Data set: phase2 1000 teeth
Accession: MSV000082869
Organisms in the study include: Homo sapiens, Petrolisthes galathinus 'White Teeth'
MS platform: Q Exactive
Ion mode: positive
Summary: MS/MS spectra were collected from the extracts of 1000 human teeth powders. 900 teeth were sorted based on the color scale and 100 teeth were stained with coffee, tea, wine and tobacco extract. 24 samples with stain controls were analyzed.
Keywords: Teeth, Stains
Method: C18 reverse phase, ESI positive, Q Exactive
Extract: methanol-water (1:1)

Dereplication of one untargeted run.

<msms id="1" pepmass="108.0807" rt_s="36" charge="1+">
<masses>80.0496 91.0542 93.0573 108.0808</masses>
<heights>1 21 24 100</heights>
<annotation>"C5H6N+" "C7H7+" "C6H7N+•" "precursor"</annotation>
</msms>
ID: C7H10N+; most likely C7H9N as [M+H]+. No structure assigned. Likely class: Benzene and substituted derivatives.
Candidates for C7H9N [M+H]+, with the chance of each: o-Toluidine, Cc1ccccc1N: 17% | 4-Methylaniline, Cc1ccc(N)cc1: 13% | other: 70%

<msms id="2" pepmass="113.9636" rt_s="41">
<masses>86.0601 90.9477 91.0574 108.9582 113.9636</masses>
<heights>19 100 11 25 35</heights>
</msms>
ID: Not annotated.

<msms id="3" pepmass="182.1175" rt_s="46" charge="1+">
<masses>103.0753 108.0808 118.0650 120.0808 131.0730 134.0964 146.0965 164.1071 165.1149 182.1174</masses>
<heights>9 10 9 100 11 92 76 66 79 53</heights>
<annotation>"C5H11O2+" "C7H10N+" "C8H8N+" "C8H10N+" "C9H9N+•" "C9H12N+" "C10H12N+" "C10H14NO+" "C10H15NO+•" "precursor"</annotation>
</msms>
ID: C10H16NO2+; most likely C10H15NO2 as [M+H]+. No structure assigned.

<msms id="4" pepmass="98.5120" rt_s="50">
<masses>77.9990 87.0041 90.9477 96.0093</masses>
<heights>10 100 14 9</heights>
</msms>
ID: Unknown.

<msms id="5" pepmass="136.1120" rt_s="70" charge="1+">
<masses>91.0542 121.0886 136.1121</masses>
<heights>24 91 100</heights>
<annotation>"C7H7+" "C8H11N+•" "precursor"</annotation>
</msms>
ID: Composition C9H14N+; not identified further.

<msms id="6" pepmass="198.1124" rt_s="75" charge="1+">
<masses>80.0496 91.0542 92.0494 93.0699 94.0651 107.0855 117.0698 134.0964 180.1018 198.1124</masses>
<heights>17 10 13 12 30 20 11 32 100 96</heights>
<annotation>"C5H6N+" "C7H7+" "C6H6N+" "C7H9+" "C6H8N+" "C8H11+" "C9H9+" "C9H12N+" "C10H14NO2+" "precursor"</annotation>
</msms>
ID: C10H16NO3+; most likely C10H15NO3 as [M+H]+. No structure assigned.

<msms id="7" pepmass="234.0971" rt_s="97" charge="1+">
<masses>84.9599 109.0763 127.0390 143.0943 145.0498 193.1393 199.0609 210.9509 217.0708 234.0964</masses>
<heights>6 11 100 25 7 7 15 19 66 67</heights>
<annotation>"" "" "C6H7O3+" "" "C6H9O4+" "" "C9H11O5+" "" "C9H13O6+" "precursor"</annotation>
</msms>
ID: Composition C9H16NO6+; not identified further.

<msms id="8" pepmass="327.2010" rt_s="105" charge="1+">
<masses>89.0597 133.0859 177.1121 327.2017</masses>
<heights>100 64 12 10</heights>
<annotation>"C4H9O2+" "C6H13O3+" "C8H17O4+" "precursor"</annotation>
</msms>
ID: Composition C14H31O8+; not identified further. Likely class: Organooxygen compounds.
